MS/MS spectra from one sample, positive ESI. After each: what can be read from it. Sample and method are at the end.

spec = Spectrum(spectrum="F1", precMz=332.3307, precursorCharge="1+", data=[(57.0698, 13), (58.0650, 385, "C3H8N+"), (86.0963, 34), (91.0541, 1000, "C7H7+"), (173.1286, 12), (187.1441, 13), (240.2684, 230, "C16H34N+ (loss of C7H8)"), (332.3309, 385, "precursor")])
Interpretation: Composition C23H42N+; not identified further. Class: Benzene and substituted derivatives. Retention 88 s. Energy setting: 50.

spec = Spectrum(spectrum="F2", precMz=255.1699, precursorCharge="1+", data=[(70.0650, 1000, "C4H8N+"), (86.0965, 142, "C5H12N+"), (96.0810, 142, "C6H10N+"), (112.1122, 216, "C7H14N+"), (113.0804, 52), (125.0704, 62, "C6H9N2O+"), (158.1176, 297, "C8H16NO2+ (loss of C5H7NO)"), (181.0758, 121), (210.1323, 76), (227.0817, 241), (255.1695, 111, "precursor")])
Interpretation: Likely formula C13H22N2O3 ([M+H]+, ion C13H23N2O3+). Class: Carboxylic acids and derivatives. Retention 88 s. Energy setting: 50.
Chance of each structure for C13H22N2O3 [M+H]+: O=C(NC1(C(=O)O)CCCCCC1)C1CCCN1, p=0.06; CCC1CCN(C(=O)C2CCCN2)C(C(=O)O)C1, p=0.05; 2-cyclohexyl-2-(pyrrolidine-2-carbonylamino)acetic acid, O=C(NC(C(=O)O)C1CCCCC1)C1CCCN1, p=0.04; other, p=0.85

spec = Spectrum(spectrum="F3", precMz=439.2909, precursorCharge="1+", data=[(69.0696, 12), (70.0650, 1000, "C4H8N+"), (86.0964, 174, "C5H12N+"), (98.0600, 95, "C5H8NO+"), (126.0550, 35), (146.0967, 11), (181.1336, 22), (183.1492, 65, "C10H19N2O+"), (211.1445, 31), (229.1547, 200, "C11H21N2O3+"), (229.1828, 14), (326.2075, 138, "C16H28N3O4+")])
Interpretation: Likely formula C22H38N4O5 ([M+H]+, ion C22H39N4O5+). Class: Polypeptides. Retention 89 s. Energy setting: 50.
Chance of each structure for C22H38N4O5 [M+H]+: CC(C)CC(N)C(=O)N1CCCC1C(=O)N1CCCC1C(=O)NC(CC(C)C)C(=O)O, p=0.04; CCC(C)C(NC(=O)C1CCCN1C(=O)C1CCCN1C(=O)C(N)CC(C)C)C(=O)O (in silico), p=0.04; CCC(C)C(N)C(=O)N1CCCC1C(=O)N1CCCC1C(=O)NC(C(=O)O)C(C)CC (in silico), p=0.03; CCC(C)C(N)C(=O)N1CCCC1C(=O)N1CCCC1C(=O)NC(CC(C)C)C(=O)O (in silico), p=0.03; other, p=0.86

spec = Spectrum(spectrum="F4", precMz=242.1861, precursorCharge="1+", data=[(70.0651, 260, "C4H8N+"), (82.0649, 302, "C5H8N+"), (83.0681, 217), (84.0806, 615, "C5H10N+"), (85.0394, 298, "C3H5N2O+"), (86.0963, 437, "C5H12N+"), (112.0758, 221, "C6H10NO+"), (113.1073, 290, "C6H13N2+"), (141.1021, 444, "C7H13N2O+"), (152.1432, 150, "C10H18N+ (loss of C2H6N2O2)"), (196.1526, 410), (197.1643, 290, "C11H21N2O+ (loss of CH3NO)"), (225.1595, 1000, "C12H21N2O2+ (loss of NH3)"), (242.1871, 209, "precursor")])
Interpretation: Likely formula C12H23N3O2 ([M+H]+, ion C12H24N3O2+). Retention 89 s. Energy setting: 50.
Chance of each structure for C12H23N3O2 [M+H]+: 3-(4-aminobutyl)-6-(2-methylpropyl)piperazine-2,5-dione, CC(C)CC1NC(=O)C(CCCCN)NC1=O, p=0.34; 3-(4-aminobutyl)-6-[(2S)-butan-2-yl]piperazine-2,5-dione, CCC(C)C1NC(=O)C(CCCCN)NC1=O (in silico), p=0.12; other, p=0.54

spec = Spectrum(spectrum="F5", precMz=158.1173, precursorCharge="1+", data=[(41.0385, 120, "C3H5+"), (43.0543, 33), (44.0494, 551, "C2H6N+"), (55.0543, 66, "C4H7+"), (56.0494, 870, "C3H6N+"), (69.0697, 490, "C5H9+ (loss of C3H7NO2)"), (70.0650, 203, "C4H8N+ (loss of C4H8O2)"), (83.0854, 31), (86.0963, 489, "C5H12N+ (loss of C3H4O2)"), (102.0547, 176), (112.1119, 1000, "C7H14N+ (loss of CH2O2)"), (128.0699, 84), (130.1219, 29), (158.1176, 115, "precursor")])
Interpretation: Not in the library, but it fragments like 2-methyl-2-(piperidin-1-yl)propanoic acid (CC(C)(C(=O)O)N1CCCCC1) offset by -14.0157 = -CH2. (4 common, 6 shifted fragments) Formula C8H15NO2, [M+H]+. Likely change: one CH2 fewer (demethylated form or lower homolog). The scaffold is a hypothesis. May be an in-source fragment of F2. Retention 89 s. Energy setting: 50.

spec = Spectrum(spectrum="F6", precMz=199.1439, precursorCharge="1+", data=[(55.0542, 125, "C4H7+"), (69.0697, 194, "C5H9+"), (70.0650, 646, "C4H8N+"), (72.0806, 833, "C4H10N+"), (85.0761, 73, "C4H9N2+"), (86.0963, 1000, "C5H12N+"), (121.0763, 241, "C7H9N2+ (loss of C3H10O2)"), (125.0706, 278, "C6H9N2O+ (loss of C4H10O)"), (133.0760, 73, "C8H9N2+ (loss of C2H10O2)"), (135.0914, 205, "C8H11N2+ (loss of C2H8O2)"), (153.1023, 240, "C8H13N2O+ (loss of C2H6O)"), (153.1383, 106, "C9H17N2+ (loss of CH2O2)"), (163.0868, 250), (181.0971, 166)])
Interpretation: Composition C10H19N2O2+; not identified further. Retention 89 s. Energy setting: 50.
Chance of each structure for C10H18N2O2 [M+H]+: 3,6-Diisopropylpiperazine-2,5-dione, CC(C)C1NC(=O)C(C(C)C)NC1=O, p=0.22; 3-propan-2-yl-6-propylpiperazine-2,5-dione, CCCC1NC(=O)C(C(C)C)NC1=O, p=0.14; other, p=0.64

spec = Spectrum(spectrum="F7", precMz=231.1701, precursorCharge="1+", data=[(55.0541, 139, "C4H7+"), (57.0572, 10), (69.0697, 56), (70.0650, 20, "C4H8N+"), (72.0807, 1000, "C4H10N+"), (86.0963, 872, "C5H12N+"), (118.0860, 19), (132.1018, 21, "C6H14NO2+ (loss of C5H9NO)")])
Interpretation: Level 2: ValylIsoleucine | C11H22N2O3 | [M+H]+ | CCC(C)C(NC(=O)C(N)C(C)C)C(=O)O Stereochemistry is not determined. Compound class: Organic acids and derivatives / Carboxylic acids and derivatives. Retention 90 s. Energy setting: 50.

spec = Spectrum(spectrum="F8", precMz=132.1017, precursorCharge="1+", data=[(41.0385, 33, "C3H5+ (loss of C3H9NO2)"), (43.0542, 21, "C3H7+ (loss of C3H7NO2)"), (44.0494, 121, "C2H6N+ (loss of C4H8O2)"), (56.0494, 62), (57.0334, 178), (58.0287, 70), (58.0651, 24), (68.0493, 26), (69.0333, 24), (69.0699, 53, "C5H9+ (loss of CH5NO2)"), (84.0442, 25), (86.0600, 41), (86.0963, 1000, "C5H12N+ (loss of CH2O2)"), (132.1016, 23, "precursor")])
Interpretation: Formula C6H13NO2, ion [M+H]+. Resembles Leucine (CC(C)CC(N)C(=O)O) but not peak for peak; possibly an isomer. Could also be Norleucine (CCCCC(N)C(=O)O). Belongs to Organic acids and derivatives > Carboxylic acids and derivatives. Retention 90 s. Energy setting: 50.

spec = Spectrum(spectrum="F9", precMz=166.0860, precursorCharge="1+", data=[(79.0541, 23), (83.0604, 23), (93.0446, 14), (93.0698, 31), (95.0603, 26), (103.0541, 130, "C8H7+ (loss of CH5NO2)"), (107.0491, 18), (110.0712, 96), (120.0807, 1000, "C8H10N+ (loss of CH2O2)"), (131.0487, 21), (166.0848, 13, "precursor")])
Interpretation: Composition C9H12NO2+; not identified further. Class: Carboxylic acids and derivatives. Possibly formed in the source. Retention 90 s. Energy setting: 50.

spec = Spectrum(spectrum="F10", precMz=181.0970, precursorCharge="1+", data=[(68.0493, 48, "C4H6N+"), (69.0697, 50, "C5H9+"), (70.0650, 406, "C4H8N+"), (82.0649, 152, "C5H8N+ (loss of C4H5NO2)"), (84.0443, 123, "C4H6NO+ (loss of C5H7NO)"), (124.1122, 43), (125.0708, 503, "C6H9N2O+ (loss of C3H4O)"), (135.0915, 274, "C8H11N2+ (loss of CH2O2)"), (136.0996, 40), (137.1068, 138, "C8H13N2+ (loss of CO2)"), (153.1021, 91, "C8H13N2O+ (loss of CO)"), (153.1386, 114), (163.0857, 61, "C9H11N2O+ (loss of H2O)"), (181.0969, 1000, "precursor")])
Interpretation: Composition C9H13N2O2+; not identified further. Retention 90 s. Energy setting: 50.

spec = Spectrum(spectrum="F11", precMz=326.2070, precursorCharge="1+", data=[(69.0698, 68, "C5H9+"), (70.0650, 1000, "C4H8N+"), (72.0808, 52, "C4H10N+"), (86.0963, 101, "C5H12N+"), (97.0283, 82, "C5H5O2+"), (113.0707, 49, "C5H9N2O+"), (139.1227, 206, "C8H15N2+"), (153.1386, 80, "C9H17N2+"), (166.0861, 81, "C9H12NO2+"), (167.0897, 132), (167.1179, 171, "C9H15N2O+"), (181.1335, 264, "C10H17N2O+"), (183.1494, 91, "C10H19N2O+"), (229.1551, 89, "C11H21N2O3+ (loss of C5H7NO)")])
Interpretation: Likely formula C16H27N3O4 ([M+H]+, ion C16H28N3O4+). Retention 91 s. Energy setting: 50.

spec = Spectrum(spectrum="F12", precMz=257.1857, precursorCharge="1+", data=[(55.0541, 169, "C4H7+"), (56.0494, 219, "C3H6N+"), (69.0698, 154, "C5H9+"), (70.0650, 103, "C4H8N+"), (72.0807, 176, "C4H10N+"), (81.0698, 90, "C6H9+"), (86.0964, 207, "C5H12N+"), (98.0602, 46, "C5H8NO+"), (98.0963, 1000, "C6H12N+"), (102.0546, 37), (112.1119, 530, "C7H14N+"), (144.1018, 405, "C7H14NO2+"), (158.1174, 268, "C8H16NO2+ (loss of C5H9NO)"), (257.1867, 53, "precursor")])
Interpretation: Likely formula C13H24N2O3 ([M+H]+, ion C13H25N2O3+). Class: Carboxylic acids and derivatives. Retention 91 s. Energy setting: 50.

spec = Spectrum(spectrum="F13", precMz=199.1075, precursorCharge="1+", data=[(55.0542, 71, "C4H7+"), (69.0696, 157, "C5H9+"), (70.0650, 625, "C4H8N+"), (72.0807, 846, "C4H10N+"), (86.0963, 1000, "C5H12N+"), (97.0761, 117, "C5H9N2+"), (121.0758, 198, "C7H9N2+ (loss of C2H6O3)"), (125.0705, 185, "C6H9N2O+ (loss of C3H6O2)"), (135.0918, 157, "C8H11N2+ (loss of CH2O2 + H2O)"), (153.1019, 185, "C8H13N2O+ (loss of CH2O2)"), (153.1389, 86), (163.0867, 170, "C9H11N2O+ (loss of 2 H2O)"), (181.0967, 183, "C9H13N2O2+ (loss of H2O)"), (199.1078, 94, "precursor")])
Interpretation: Likely formula C9H14N2O3 ([M+H]+, ion C9H15N2O3+). Retention 91 s. Energy setting: 50.

spec = Spectrum(spectrum="F14", precMz=120.0806, precursorCharge="1+", data=[(42.0338, 17), (56.0494, 227, "C3H6N+ (loss of C5H4)"), (57.0334, 23), (74.0599, 291), (77.0386, 23, "C6H5+ (loss of C2H5N)"), (84.0442, 16), (91.0543, 47, "C7H7+ (loss of CH3N)"), (92.0494, 18), (93.0698, 105, "C7H9+ (loss of HCN)"), (102.0549, 51), (103.0541, 490, "C8H7+ (loss of NH3)"), (105.0444, 11), (118.0640, 14), (120.0806, 1000, "precursor")])
Interpretation: Composition C8H10N+; not identified further. Retention 91 s. Energy setting: 50.

spec = Spectrum(spectrum="F15", precMz=86.0962, precursorCharge="1+", data=[(41.0385, 142, "C3H5+ (loss of C2H7N)"), (42.0336, 54, "C2H4N+ (loss of C3H8)"), (43.0542, 134, "C3H7+ (loss of C2H5N)"), (44.0494, 613, "C2H6N+ (loss of C3H6)"), (57.0572, 49), (58.0650, 24), (63.0637, 10), (68.0493, 11), (69.0335, 21), (69.0698, 223, "C5H9+ (loss of NH3)"), (81.0355, 9), (86.0963, 1000, "precursor")])
Interpretation: Composition C5H12N+; not identified further. Possibly formed in the source. Retention 92 s. Energy setting: 50.

spec = Spectrum(spectrum="F16", precMz=150.0581, precursorCharge="1+", data=[(49.9630, 36), (56.0494, 1000, "C3H6N+ (loss of C2H6O2S)"), (57.9364, 40), (61.0106, 624, "C2H5S+ (loss of C3H7NO2)"), (69.8801, 33), (74.0236, 56, "C2H4NO2+ (loss of C3H8S)"), (74.0601, 46, "C3H8NO+ (loss of C2H4OS)"), (87.0262, 101, "C4H7S+ (loss of CH5NO2)"), (102.0549, 100, "C4H8NO2+ (loss of CH4S)"), (104.0527, 409, "C4H10NS+ (loss of CH2O2)"), (133.0316, 265, "C5H9O2S+ (loss of NH3)")])
Interpretation: [M+H]+, C5H11NO2S, CSCCC(N)C(=O)O, Methionine [level 2] Stereochemistry is not determined. Belongs to Organic acids and derivatives > Carboxylic acids and derivatives. Retention 92 s. Energy setting: 50.

spec = Spectrum(spectrum="F17", precMz=332.2175, precursorCharge="1+", data=[(58.0650, 392, "C3H8N+"), (70.0650, 43, "C4H8N+"), (86.0964, 35), (91.0541, 1000, "C7H7+"), (105.0696, 17), (106.0731, 13), (120.0810, 11), (173.1283, 14), (187.1443, 11), (189.1471, 16), (234.1483, 20), (235.1522, 50), (240.2686, 244)])
Interpretation: Composition C15H30N3O5+; not identified further. This ion alone may not settle the call. Retention 92 s. Energy setting: 50.

spec = Spectrum(spectrum="F18", precMz=235.1187, precursorCharge="1+", data=[(70.0651, 423, "C4H8N+"), (82.0525, 175), (83.0604, 61, "C4H7N2+"), (91.9625, 46), (93.0448, 50, "C5H5N2+"), (110.0711, 1000, "C5H8N3+"), (120.0807, 54), (126.1181, 50), (162.1026, 102, "C9H12N3+ (loss of C2H3NO2)"), (207.1245, 64, "C10H15N4O+ (loss of CO)"), (217.1094, 70), (235.1190, 830, "precursor")])
Interpretation: [M+H]+ of Cyclo(his-pro) (C11H14N4O2); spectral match. O=C1NC(Cc2cnc[nH]2)C(=O)N2CCCC12 Isomers are not excluded. (Organic acids and derivatives / Carboxylic acids and derivatives). Retention 92 s. Energy setting: 50.

spec = Spectrum(spectrum="F19", precMz=301.2118, precursorCharge="1+", data=[(56.0494, 558, "C3H6N+"), (58.0650, 1000, "C3H8N+"), (69.0699, 238, "C5H9+"), (70.0652, 264, "C4H8N+"), (82.0654, 199, "C5H8N+"), (84.0444, 381, "C4H6NO+"), (86.0599, 391, "C4H8NO+"), (86.0964, 781, "C5H12N+"), (98.0967, 229, "C6H12N+"), (126.0910, 425, "C7H12NO+"), (132.1021, 328, "C6H14NO2+"), (136.0766, 160), (142.1226, 754, "C8H16NO+"), (154.1589, 501, "C10H20N+")])
Interpretation: Likely formula C15H28N2O4 ([M+H]+, ion C15H29N2O4+). Class: Carboxylic acids and derivatives. Retention 93 s. Energy setting: 50.

spec = Spectrum(spectrum="F20", precMz=215.1388, precursorCharge="1+", data=[(56.0495, 33), (68.0494, 22), (69.0696, 23, "C5H9+"), (70.0650, 1000, "C4H8N+"), (72.0807, 25, "C4H10N+"), (84.0445, 33, "C4H6NO+"), (86.0962, 88, "C5H12N+"), (91.0543, 41), (102.0552, 18), (116.0707, 20, "C5H10NO2+ (loss of C5H9NO)"), (132.0654, 62), (160.1122, 78), (170.0972, 25), (187.1230, 59)])
Interpretation: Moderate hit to H-Pro-Val-OH, CC(C)C(NC(=O)C1CCCN1)C(=O)O; C10H18N2O3 as [M+H]+. The formula is firmer than the structure. Class: Organic acids and derivatives / Carboxylic acids and derivatives. Retention 93 s. Energy setting: 50.

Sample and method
Organism: Escherichia coli
MS platform: Thermo Orbitrap Exploris 240
Strain: clinical isolate
Time: 2 h
Treatment: untreated growth control
Material: culture supernatant
Run details: sample source: E coli bacteria medium supernatant
Title: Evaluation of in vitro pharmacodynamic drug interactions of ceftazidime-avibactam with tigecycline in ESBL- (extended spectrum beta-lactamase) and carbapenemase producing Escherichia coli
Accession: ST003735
